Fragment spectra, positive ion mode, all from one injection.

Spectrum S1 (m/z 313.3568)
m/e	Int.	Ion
296.3301	100	C20H42N+
297.3336	12
149.0587	12
105.0320	8
136.1188	5
81.0681	5
121.0993	5
164.1019	5
134.0950	5
299.3328	5
131.0818	4
150.0633	4
246.9951	4
227.0674	4
228.9870	4
209.1110	4
246.1700	4
143.0874	3
122.1047	3
230.1405	3
95.0432	3
182.1146	3
182.1849	3
Ion formula C20H45N2+; adduct and structure open. Class: Organonitrogen compounds. Eluted at 6.4 min.

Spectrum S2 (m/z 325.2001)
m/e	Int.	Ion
209.1156	100	C12H17O3+
153.0528	38	C8H9O3+
191.1052	31	C12H15O2+
111.0432	17	C6H7O2+
181.1197	14
135.0441	10	C8H7O2+
109.0279	7	C6H5O2+
210.1141	7
181.0449	7
163.1092	7
219.1044	6
107.0491	6	C7H7O+
192.1080	6
237.1046	5
107.0848	5	C8H11+
125.0595	5	C7H9O2+
135.1355	4
121.0272	4	C7H5O2+
95.0506	3
93.0679	3
193.0916	3
145.0993	3
167.1104	3
139.0787	3
175.0721	3
164.0376	3
165.0880	3
151.0969	3
Likely formula C18H28O5 ([M+H]+, ion C18H29O5+). Eluted at 6.6 min.

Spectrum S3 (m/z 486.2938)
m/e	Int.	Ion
443.2510	100	C21H41NaO6P+
176.9907	70	C3H7NaO5P+
445.2697	16	C23H42O6P+
425.2343	16
120.9624	16
444.2618	13
363.2849	12	C21H40NaO3+
98.0636	10
342.2991	10	C20H40NO3+
215.9925	8
276.0893	8
220.0299	8
123.1118	8
443.3244	8
104.1033	7
197.9906	7
325.2793	7
313.2709	7	C19H37O3+
194.9978	7
486.2901	7	C23H46NNaO6P+ precursor
441.2210	6
292.3065	6
173.0188	6
228.9734	6
290.9365	6
314.2721	6
460.2146	6
167.0622	6
Ion formula C23H46NNaO6P+; adduct and structure open. Class: Glycerophospholipids. Eluted at 7.0 min.

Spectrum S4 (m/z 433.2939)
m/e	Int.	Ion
173.1306	100	C13H17+
185.1317	41	C14H17+
228.9811	22
186.1320	16
136.9280	12
112.0860	11
119.0795	10
143.0846	9	C11H11+
229.1000	8	C18H13+
179.0678	8
174.1378	8
215.0805	7
190.9689	7
157.0959	7
331.0121	7
172.9517	7
133.1047	6
400.1395	6
241.1978	6
392.1587	6
216.9796	6
431.2553	6
232.1222	6
184.0824	5
258.1450	5
175.1371	5
328.2315	5
342.1564	5
Ion formula C26H41O5+; adduct and structure open. Eluted at 7.5 min.
Structure candidates for C26H40O5 [M+H]+, most likely first: Vibsanin Q, COC(C)(C)C=CCC1(C)C=CC(OC(=O)C=C(C)C)C2(C)OC2CCC(CO)=CC1 0.19 | CC(=O)OC1CCC2(C)C(=CCC3C2C(OC(C)=O)CC2(C)C(C(C)CO)CCC32)C1 0.04 | CCOC(=O)C1(C)CC=C(C)C=CCCC=C(C)C=CC(O)CC2CC1OC(C)(C)O2 0.04 | something else 0.73

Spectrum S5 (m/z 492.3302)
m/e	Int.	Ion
173.1312	100	C13H17+
185.1315	22	C14H17+
327.2289	19	C22H31O2+
255.2080	14	C19H27+
174.1348	7
328.2332	5
185.0795	3
256.2134	3
159.1161	3
186.1416	3
363.1726	2
141.0923	2
213.1731	2
265.1960	2
176.1437	2
329.2402	2
251.0420	2
325.1215	2
139.0830	1
160.1169	1
87.0412	1
186.0898	1
315.6991	1
171.1152	1
419.2275	1
364.1631	1
225.1593	1
143.0787	1
Likely formula C28H42O6 ([M+NH4]+, ion C28H46NO6+). Class: Prenol lipids. Eluted at 8.3 min.
Structure candidates for C28H42O6 [M+NH4]+, most likely first: CC(=O)OCCOCCOCCOC(=O)C1(C)CCCC2(C)c3ccc(C(C)C)cc3CCC12 (in silico) 0.21 | something else 0.79

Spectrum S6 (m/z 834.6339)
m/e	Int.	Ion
184.0715	100
361.2736	16
651.5257	13	C36H76O7P+
577.5241	12
185.0754	9
207.9985	8	C5H7NO6P+
776.5872	8	C46H83NO6P+
474.3695	8	C26H53NO4P+
575.5054	7
832.5851	7
387.3077	6
653.5386	6
692.5991	5
695.6265	5	C47H83O3+
832.0507	5
831.6964	5
389.3135	5	C22H46O3P+
120.0768	5
95.0827	5
220.1852	5
145.0969	4
777.5956	4
218.2086	4
86.0922	4
578.5129	4	C36H68NO4+
830.6900	4
199.1775	4
652.5447	4
Best ion formula, uncertain: C49H89NO7P+. Class: Glycerophospholipids. Eluted at 8.3 min.

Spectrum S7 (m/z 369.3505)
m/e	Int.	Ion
147.1149	100	C11H15+
105.0690	49	C8H9+
119.0840	43	C9H11+
161.1321	31	C12H17+
109.1005	28	C8H13+
189.1639	24
135.1137	20
133.1030	18
107.0850	18	C8H11+
121.1027	17
95.0818	16
187.1466	16	C14H19+
369.3474	13	C27H45+ precursor
217.1944	12	C16H25+
175.1449	11
91.0501	11
145.0967	10
160.1183	10
103.0528	9	C8H7+
176.1440	9
191.1873	9
173.1313	8	C13H17+
201.1568	8
93.0670	8
131.0862	7
172.1249	7
81.0751	7
134.1018	7
Ion formula C27H45+; adduct and structure open. Class: Steroids and steroid derivatives. Eluted at 11.8 min.

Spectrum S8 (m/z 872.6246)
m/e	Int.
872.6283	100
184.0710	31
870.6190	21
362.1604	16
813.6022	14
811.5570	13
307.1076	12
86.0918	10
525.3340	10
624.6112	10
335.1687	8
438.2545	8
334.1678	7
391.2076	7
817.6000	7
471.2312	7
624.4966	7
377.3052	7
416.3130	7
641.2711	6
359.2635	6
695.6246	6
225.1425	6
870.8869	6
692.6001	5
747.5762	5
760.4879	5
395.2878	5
No confident match or formula. Eluted at 12.1 min.

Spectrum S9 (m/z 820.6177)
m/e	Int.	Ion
184.0729	100
185.0736	20
761.5400	20	C45H78O7P+
818.6346	18
86.0962	16	C5H12N+
818.5542	14
146.9798	14
817.6024	13
816.6051	12
806.5731	12
445.2624	11
381.2217	9
427.2655	8
763.5609	8
365.1934	8
465.2513	7
707.4911	7
776.6118	7
164.0765	7
209.1163	7	C12H17O3+
762.6019	7
296.2182	6
785.1829	6
815.5937	6
816.6524	6
465.1783	6
538.2859	6
675.5344	6
Likely formula C48H86NO7P ([M+H]+, ion C48H87NO7P+). Class: Glycerophospholipids. Eluted at 12.9 min.

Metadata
Organism: Homo sapiens
MS platform: maXis
Sample: method: Bruker maXis Impact II, C18 reversed-phase LC-MS/MS; extract: ethyl acetate and methanol; clinical group: cystic fibrosis; material: sputum
Project: Longitudinal CF Sputum Samples
Keywords: Cystic Fibrosis
Repository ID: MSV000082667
